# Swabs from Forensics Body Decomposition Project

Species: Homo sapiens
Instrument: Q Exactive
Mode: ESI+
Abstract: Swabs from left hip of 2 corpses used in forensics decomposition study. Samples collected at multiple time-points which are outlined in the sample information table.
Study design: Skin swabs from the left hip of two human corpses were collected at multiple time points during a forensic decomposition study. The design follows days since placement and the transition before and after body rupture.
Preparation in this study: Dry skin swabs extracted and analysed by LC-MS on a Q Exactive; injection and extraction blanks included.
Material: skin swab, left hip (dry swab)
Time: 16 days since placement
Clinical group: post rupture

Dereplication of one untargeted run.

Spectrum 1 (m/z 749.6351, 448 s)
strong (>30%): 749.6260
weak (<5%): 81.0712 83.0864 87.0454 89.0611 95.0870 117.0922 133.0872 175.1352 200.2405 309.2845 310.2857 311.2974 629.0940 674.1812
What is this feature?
Not annotated.

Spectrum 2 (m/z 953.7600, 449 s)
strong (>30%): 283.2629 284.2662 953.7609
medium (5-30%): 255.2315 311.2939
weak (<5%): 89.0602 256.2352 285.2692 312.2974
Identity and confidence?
No annotation.

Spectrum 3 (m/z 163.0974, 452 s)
strong (>30%): 81.0453 [C4H5N2+ loss of C4H6N2] 122.0714 [C6H8N3+ loss of C2H3N] 136.0869 [C7H10N3+ loss of HCN] 163.0976 [C8H11N4+ (precursor)]
medium (5-30%): 80.0375 82.0531 83.0610 [C4H7N2+ loss of C4H4N2] 95.0608 [C5H7N2+ loss of C3H4N2] 97.0765 [C5H9N2+ loss of C3H2N2] 98.0717 [C4H8N3+ loss of C4H3N] 105.0338 121.0644 121.0777 123.0669 [C5H7N4+ loss of C3H4] 123.0797 [C6H9N3+•] 124.0875 [C6H10N3+ loss of C2HN] 140.0836 148.0890
What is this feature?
Composition C8H11N4+; not identified further. Estimated probability 1.00.

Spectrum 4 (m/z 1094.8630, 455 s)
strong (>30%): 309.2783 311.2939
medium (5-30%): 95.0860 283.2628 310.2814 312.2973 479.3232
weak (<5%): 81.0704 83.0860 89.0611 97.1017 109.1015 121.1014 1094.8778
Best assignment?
No annotation.

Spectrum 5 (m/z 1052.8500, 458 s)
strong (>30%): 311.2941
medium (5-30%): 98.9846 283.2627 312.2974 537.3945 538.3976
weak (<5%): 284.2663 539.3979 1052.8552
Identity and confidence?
Not annotated.

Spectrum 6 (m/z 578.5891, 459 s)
strong (>30%): 266.2839 [C18H36N+]
medium (5-30%): 81.0705 83.0861 95.0870 97.1017 [C7H13+] 267.2872 284.2944 [C18H38NO+] 312.3257 [C20H42NO+] 313.3296 560.5764 [C38H74NO+ loss of H2O] 561.5794 578.5908 [C38H76NO2+ (precursor)]
weak (<5%): 109.1014 [C8H13+] 130.1590 270.3156 285.2978
Annotation?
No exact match. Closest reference: Cer 40:1;O2 ([M+H]+ 622.6133), shifted by -44.0262 (-C2H4O). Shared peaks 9, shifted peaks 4. Formula C38H75NO2, [M+H]+. Treat the relationship as a lead only.

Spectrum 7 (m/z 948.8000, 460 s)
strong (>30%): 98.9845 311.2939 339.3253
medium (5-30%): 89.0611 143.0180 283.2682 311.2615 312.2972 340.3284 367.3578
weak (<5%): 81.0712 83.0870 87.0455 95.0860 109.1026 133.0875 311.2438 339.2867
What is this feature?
Unassigned.

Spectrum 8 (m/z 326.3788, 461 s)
strong (>30%): 326.3776 [C22H48N+ (precursor)]
medium (5-30%): 214.2526 [C14H32N+] 270.3147 [C18H40N+ loss of C4H8]
weak (<5%): 85.1025 89.0610 90.9771 102.1280 [C6H16N+] 133.0872 151.0885 159.1955 184.0268 186.2244 200.2389 215.2561 310.3154
What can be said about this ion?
Composition C22H48N+; not identified further. Likely class: Organonitrogen compounds. Estimated probability 0.92.

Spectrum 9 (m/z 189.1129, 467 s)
strong (>30%): 107.0607 [C6H7N2+ loss of C4H6N2] 148.0868 [C8H10N3+ loss of C2H3N] 189.1133 [C10H13N4+ (precursor)]
medium (5-30%): 105.9632 120.9654 121.9649 121.9741 126.9720 139.9819 140.9511 144.9823 146.9742 149.0910 167.9766
weak (<5%): 108.0640 116.9662 118.9500 136.9599
Identity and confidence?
Composition C10H13N4+; not identified further. Estimated probability 1.00.
